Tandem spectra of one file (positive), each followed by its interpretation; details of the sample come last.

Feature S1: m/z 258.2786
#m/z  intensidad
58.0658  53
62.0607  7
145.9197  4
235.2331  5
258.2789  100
Composition C16H36NO+; not identified further. (p = 0.99). Observed at 364 s.
Fragment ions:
258.2789 precursor
62.0607 C2H8NO+
58.0658 C3H8N+

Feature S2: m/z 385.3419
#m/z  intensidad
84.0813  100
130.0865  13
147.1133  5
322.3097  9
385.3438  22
C22H45N2O3+; most likely C22H44N2O3 as [M+H]+. No structure assigned. Likely class: Carboxylic acids and derivatives. (p = 0.99). Observed at 366 s.
Structure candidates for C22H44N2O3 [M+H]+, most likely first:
2-amino-6-(hexadecanoylamino)hexanoic acid, CCCCCCCCCCCCCCCC(=O)NCCCCC(N)C(=O)O 18%
Lys-C16:0, CCCCCCCCCCCCCCCC(=O)NC(CCCCN)C(=O)O 12%
other 70%
Fragment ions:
385.3438 precursor
322.3097 C21H40NO+
147.1133 C6H15N2O2+
130.0865 C6H12NO2+
84.0813 C5H10N+

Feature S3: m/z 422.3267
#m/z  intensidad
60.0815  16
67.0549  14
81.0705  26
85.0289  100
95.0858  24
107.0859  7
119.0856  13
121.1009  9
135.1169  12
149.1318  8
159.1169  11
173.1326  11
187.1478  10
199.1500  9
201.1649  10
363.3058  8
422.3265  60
Composition C25H44NO4+; not identified further. Likely class: Fatty Acyls. (p = 1.00). Observed at 367 s.
Fragment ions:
422.3265 precursor
201.1649 C15H21+
187.1478 C14H19+
173.1326 C13H17+
159.1169 C12H15+
149.1318 C11H17+
135.1169 C10H15+
121.1009 C9H13+
119.0856 C9H11+
107.0859 C8H11+
95.0858 C7H11+
85.0289 C4H5O2+
81.0705 C6H9+
67.0549 C5H7+
60.0815 C3H10N+

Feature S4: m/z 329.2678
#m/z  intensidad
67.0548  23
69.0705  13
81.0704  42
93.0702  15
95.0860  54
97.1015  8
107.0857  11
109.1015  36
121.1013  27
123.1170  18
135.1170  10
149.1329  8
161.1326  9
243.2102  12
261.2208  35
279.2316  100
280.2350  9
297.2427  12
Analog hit: 8-hydroxy-8-(3-octyloxiran-2-yl)octanoic acid | CCCCCCCCC1OC1C(O)CCCCCCC(=O)O | [M+H]+ | delta +14.0157 | +CH2. (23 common, 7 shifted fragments) That gives C19H36O4 ([M+H]+). Treat the relationship as a lead only. Observed at 372 s.
Fragment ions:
279.2316 C18H31O2+
261.2208 C18H29O+
243.2102 C18H27+
161.1326 C12H17+
149.1329 C11H17+
135.1170 C10H15+
123.1170 C9H15+
121.1013 C9H13+
109.1015 C8H13+
107.0857 C8H11+
97.1015 C7H13+
95.0860 C7H11+
93.0702 C7H9+
81.0704 C6H9+

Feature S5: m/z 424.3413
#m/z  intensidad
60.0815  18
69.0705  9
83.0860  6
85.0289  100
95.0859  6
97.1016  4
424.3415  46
Composition C25H46NO4+; not identified further. Likely class: Fatty Acyls. (p = 1.00). Observed at 384 s.
Fragment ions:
424.3415 precursor
97.1016 C7H13+
95.0859 C7H11+
85.0289 C4H5O2+
83.0860 C6H11+
69.0705 C5H9+
60.0815 C3H10N+

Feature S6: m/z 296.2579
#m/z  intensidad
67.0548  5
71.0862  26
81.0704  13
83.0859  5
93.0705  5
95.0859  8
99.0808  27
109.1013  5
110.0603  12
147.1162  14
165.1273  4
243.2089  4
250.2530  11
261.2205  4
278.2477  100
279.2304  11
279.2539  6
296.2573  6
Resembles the [M+H]+ spectrum of FA 18:2;O (m/z 297.2424); the precursor differs by +HN -O. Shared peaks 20, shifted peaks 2. So [M+H]+ of C18H33NO2. The link is tentative. Observed at 402 s.
Fragment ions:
296.2573 precursor
278.2477 C18H32NO+
261.2205 C18H29O+
165.1273 C11H17O+
147.1162 C11H15+
109.1013 C8H13+
99.0808 C6H11O+
95.0859 C7H11+
93.0705 C7H9+
83.0859 C6H11+
81.0704 C6H9+
71.0862 C5H11+
67.0548 C5H7+

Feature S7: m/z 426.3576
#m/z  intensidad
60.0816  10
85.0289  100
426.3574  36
Composition C25H48NO4+; not identified further. (p = 1.00). Observed at 409 s.
Fragment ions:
426.3574 precursor
85.0289 C4H5O2+
60.0816 C3H10N+

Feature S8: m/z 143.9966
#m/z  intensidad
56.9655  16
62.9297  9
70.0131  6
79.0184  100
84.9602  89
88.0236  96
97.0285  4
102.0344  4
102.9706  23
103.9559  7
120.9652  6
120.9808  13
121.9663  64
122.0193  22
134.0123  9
Not annotated. Observed at 411 s.

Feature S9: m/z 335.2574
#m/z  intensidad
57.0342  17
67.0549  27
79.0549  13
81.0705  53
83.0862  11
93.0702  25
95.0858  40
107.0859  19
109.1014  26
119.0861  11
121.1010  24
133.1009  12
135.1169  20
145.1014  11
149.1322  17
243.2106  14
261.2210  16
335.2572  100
Composition C21H35O3+; not identified further. (p = 1.00). Observed at 413 s.
Fragment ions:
335.2572 precursor
261.2210 C18H29O+
243.2106 C18H27+
149.1322 C11H17+
145.1014 C11H13+
135.1169 C10H15+
133.1009 C10H13+
121.1010 C9H13+
119.0861 C9H11+
109.1014 C8H13+
107.0859 C8H11+
95.0858 C7H11+
93.0702 C7H9+
83.0862 C6H11+
81.0705 C6H9+
79.0549 C6H7+
67.0549 C5H7+
57.0342 C3H5O+

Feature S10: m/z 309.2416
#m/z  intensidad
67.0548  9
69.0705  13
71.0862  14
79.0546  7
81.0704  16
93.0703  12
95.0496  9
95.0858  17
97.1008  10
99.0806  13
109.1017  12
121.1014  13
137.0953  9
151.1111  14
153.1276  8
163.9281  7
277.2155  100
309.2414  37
Composition C19H33O3+; not identified further. (p = 0.99). Observed at 414 s.
Structure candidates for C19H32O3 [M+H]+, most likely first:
10-(3,4-dimethyl-5-propylfuran-2-yl)decanoic acid, CCCc1oc(CCCCCCCCCC(=O)O)c(C)c1C 11%
11-(4-methyl-5-propylfuran-2-yl)undecanoic acid, CCCc1oc(CCCCCCCCCCC(=O)O)cc1C 4%
other 85%
Fragment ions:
309.2414 precursor
277.2155 C18H29O2+
153.1276 C10H17O+
151.1111 C10H15O+
137.0953 C9H13O+
121.1014 C9H13+
109.1017 C8H13+
99.0806 C6H11O+
97.1008 C7H13+
95.0858 C7H11+
95.0496 C6H7O+
93.0703 C7H9+
81.0704 C6H9+
79.0546 C6H7+
71.0862 C5H11+
69.0705 C5H9+
67.0548 C5H7+

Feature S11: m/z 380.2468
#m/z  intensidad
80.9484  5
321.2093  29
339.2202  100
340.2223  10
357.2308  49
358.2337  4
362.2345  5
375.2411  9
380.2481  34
No confident match or formula. Observed at 417 s.

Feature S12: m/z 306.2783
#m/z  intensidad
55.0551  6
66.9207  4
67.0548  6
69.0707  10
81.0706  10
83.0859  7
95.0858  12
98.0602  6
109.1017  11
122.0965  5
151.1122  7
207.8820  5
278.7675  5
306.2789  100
Composition C20H36NO+; not identified further. (p = 0.99). Observed at 419 s.
Fragment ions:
306.2789 precursor
151.1122 C10H15O+
122.0965 C8H12N+
109.1017 C8H13+
98.0602 C5H8NO+
95.0858 C7H11+
83.0859 C6H11+
81.0706 C6H9+
69.0707 C5H9+
67.0548 C5H7+
55.0551 C4H7+

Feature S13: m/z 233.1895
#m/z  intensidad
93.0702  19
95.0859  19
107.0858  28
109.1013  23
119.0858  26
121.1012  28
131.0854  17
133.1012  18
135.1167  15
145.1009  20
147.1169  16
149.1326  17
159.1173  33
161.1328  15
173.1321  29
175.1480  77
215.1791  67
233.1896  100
Composition C16H25O+; not identified further. (p = 1.00). Observed at 425 s.
Fragment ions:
233.1896 precursor
215.1791 C16H23+
175.1480 C13H19+
173.1321 C13H17+
161.1328 C12H17+
159.1173 C12H15+
149.1326 C11H17+
147.1169 C11H15+
145.1009 C11H13+
135.1167 C10H15+
133.1012 C10H13+
131.0854 C10H11+
121.1012 C9H13+
119.0858 C9H11+
109.1013 C8H13+
107.0858 C8H11+
95.0859 C7H11+
93.0702 C7H9+

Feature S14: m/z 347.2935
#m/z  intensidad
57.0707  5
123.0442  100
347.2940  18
Composition C23H39O2+; not identified further. (p = 0.99). Observed at 426 s.
Structure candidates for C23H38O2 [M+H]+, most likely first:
2-heptadecylcyclohexa-2,5-diene-1,4-dione, CCCCCCCCCCCCCCCCCC1=CC(=O)C=CC1=O 28%
4-[(Z)-heptadec-10-enyl]benzene-1,2-diol, CCCCCCC=CCCCCCCCCCc1ccc(O)c(O)c1 9%
heptadecenylresorcinol, CCCCCCCCCCCCCCCC=Cc1c(O)cccc1O 3%
other 60%
Fragment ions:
347.2940 precursor
123.0442 C7H7O2+
57.0707 C4H9+

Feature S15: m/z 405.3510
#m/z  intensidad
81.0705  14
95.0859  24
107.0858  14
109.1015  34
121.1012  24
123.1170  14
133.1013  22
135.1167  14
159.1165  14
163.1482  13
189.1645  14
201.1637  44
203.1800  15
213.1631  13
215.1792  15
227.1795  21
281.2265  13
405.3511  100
Composition C30H45+; not identified further. (p = 0.98). Observed at 427 s.
Structure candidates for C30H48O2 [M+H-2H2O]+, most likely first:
Ganodermadiol, CC(=CCCC(C)C1CCC2(C)C3=CCC4C(C)(CCC(O)C4(C)C)C3=CCC12C)CO 11%
other 89%
Fragment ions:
405.3511 precursor
281.2265 C21H29+
227.1795 C17H23+
215.1792 C16H23+
213.1631 C16H21+
203.1800 C15H23+
201.1637 C15H21+
189.1645 C14H21+
163.1482 C12H19+
159.1165 C12H15+
135.1167 C10H15+
133.1013 C10H13+
123.1170 C9H15+
121.1012 C9H13+
109.1015 C8H13+
107.0858 C8H11+
95.0859 C7H11+
81.0705 C6H9+

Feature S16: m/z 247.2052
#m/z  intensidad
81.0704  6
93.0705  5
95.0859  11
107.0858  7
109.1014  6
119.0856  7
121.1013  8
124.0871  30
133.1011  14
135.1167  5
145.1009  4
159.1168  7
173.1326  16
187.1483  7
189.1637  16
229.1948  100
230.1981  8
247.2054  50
Composition C17H27O+; not identified further. (p = 1.00). Observed at 427 s.
Structure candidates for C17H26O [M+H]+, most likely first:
CC(=O)CC1(C)C2CC3(CC=C2C)C(C)CCC13 13%
CCC=CCC=CCC=CCC=CCCC(C)=O (in silico) 3%
other 84%
Fragment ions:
247.2054 precursor
229.1948 C17H25+
189.1637 C14H21+
187.1483 C14H19+
173.1326 C13H17+
159.1168 C12H15+
145.1009 C11H13+
135.1167 C10H15+
133.1011 C10H13+
121.1013 C9H13+
119.0856 C9H11+
109.1014 C8H13+
107.0858 C8H11+
95.0859 C7H11+
93.0705 C7H9+
81.0704 C6H9+

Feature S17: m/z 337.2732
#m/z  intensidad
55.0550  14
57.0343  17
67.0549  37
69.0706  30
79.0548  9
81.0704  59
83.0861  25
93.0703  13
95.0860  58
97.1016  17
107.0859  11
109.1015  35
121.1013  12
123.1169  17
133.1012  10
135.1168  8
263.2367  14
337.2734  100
Composition C21H37O3+; not identified further. (p = 1.00). Observed at 438 s.
Fragment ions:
337.2734 precursor
263.2367 C18H31O+
135.1168 C10H15+
133.1012 C10H13+
123.1169 C9H15+
121.1013 C9H13+
109.1015 C8H13+
107.0859 C8H11+
97.1016 C7H13+
95.0860 C7H11+
93.0703 C7H9+
83.0861 C6H11+
81.0704 C6H9+
79.0548 C6H7+
69.0706 C5H9+
67.0549 C5H7+
57.0343 C3H5O+
55.0550 C4H7+

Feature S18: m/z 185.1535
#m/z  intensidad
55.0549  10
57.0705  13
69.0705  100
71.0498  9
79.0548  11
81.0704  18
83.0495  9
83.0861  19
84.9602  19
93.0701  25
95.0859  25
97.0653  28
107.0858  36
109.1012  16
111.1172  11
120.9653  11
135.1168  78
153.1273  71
Composition C11H21O2+; not identified further. (p = 1.00). Observed at 454 s.
Fragment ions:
153.1273 C10H17O+
135.1168 C10H15+
111.1172 C8H15+
109.1012 C8H13+
107.0858 C8H11+
97.0653 C6H9O+
95.0859 C7H11+
93.0701 C7H9+
83.0861 C6H11+
83.0495 C5H7O+
81.0704 C6H9+
79.0548 C6H7+
71.0498 C4H7O+
69.0705 C5H9+
57.0705 C4H9+
55.0549 C4H7+

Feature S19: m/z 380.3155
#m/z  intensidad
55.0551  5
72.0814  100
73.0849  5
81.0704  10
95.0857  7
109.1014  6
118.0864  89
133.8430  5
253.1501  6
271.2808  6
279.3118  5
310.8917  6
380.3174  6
C23H42NO3+; most likely C23H41NO3 as [M+H]+. No structure assigned. Likely class: Carboxylic acids and derivatives. (p = 0.95). Observed at 458 s.
Fragment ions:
380.3174 precursor
118.0864 C5H12NO2+
109.1014 C8H13+
95.0857 C7H11+
81.0704 C6H9+
72.0814 C4H10N+
55.0551 C4H7+

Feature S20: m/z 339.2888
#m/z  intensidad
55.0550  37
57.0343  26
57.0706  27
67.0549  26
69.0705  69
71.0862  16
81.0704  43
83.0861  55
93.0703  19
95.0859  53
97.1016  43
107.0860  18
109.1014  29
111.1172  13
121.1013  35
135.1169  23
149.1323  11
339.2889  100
Composition C21H39O3+; not identified further. Likely class: Glycerolipids. (p = 1.00). Observed at 466 s.
Fragment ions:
339.2889 precursor
149.1323 C11H17+
135.1169 C10H15+
121.1013 C9H13+
111.1172 C8H15+
109.1014 C8H13+
107.0860 C8H11+
97.1016 C7H13+
95.0859 C7H11+
93.0703 C7H9+
83.0861 C6H11+
81.0704 C6H9+
71.0862 C5H11+
69.0705 C5H9+
67.0549 C5H7+
57.0706 C4H9+
57.0343 C3H5O+
55.0550 C4H7+

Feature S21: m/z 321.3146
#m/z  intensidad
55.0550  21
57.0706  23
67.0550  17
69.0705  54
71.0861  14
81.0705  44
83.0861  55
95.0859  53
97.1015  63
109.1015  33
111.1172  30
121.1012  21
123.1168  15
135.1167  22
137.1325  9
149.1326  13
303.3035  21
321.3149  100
Composition C22H41O+; not identified further. Likely class: Fatty Acyls. (p = 1.00). Observed at 542 s.
Fragment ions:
321.3149 precursor
149.1326 C11H17+
137.1325 C10H17+
135.1167 C10H15+
123.1168 C9H15+
121.1012 C9H13+
111.1172 C8H15+
109.1015 C8H13+
97.1015 C7H13+
95.0859 C7H11+
83.0861 C6H11+
81.0705 C6H9+
71.0861 C5H11+
69.0705 C5H9+
67.0550 C5H7+
57.0706 C4H9+
55.0550 C4H7+

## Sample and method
Organism: Rattus norvegicus
MS platform: Q Exactive
Preparation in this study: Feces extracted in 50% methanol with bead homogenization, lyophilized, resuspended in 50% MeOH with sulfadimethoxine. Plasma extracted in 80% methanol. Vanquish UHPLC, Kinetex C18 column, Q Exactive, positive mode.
This injection: strain: Sprague Dawley; treatment: prebiotic diet (GOS and polydextrose); method: C18 reverse phase, positive mode, Q Exactive; material: feces; latitude and longitude as deposited: 42.06 N, 87.67 W; extract: methanol-water methanol-water (1:1); time: time point 1
Study: ONR Primary - Stool and Plasma
Repository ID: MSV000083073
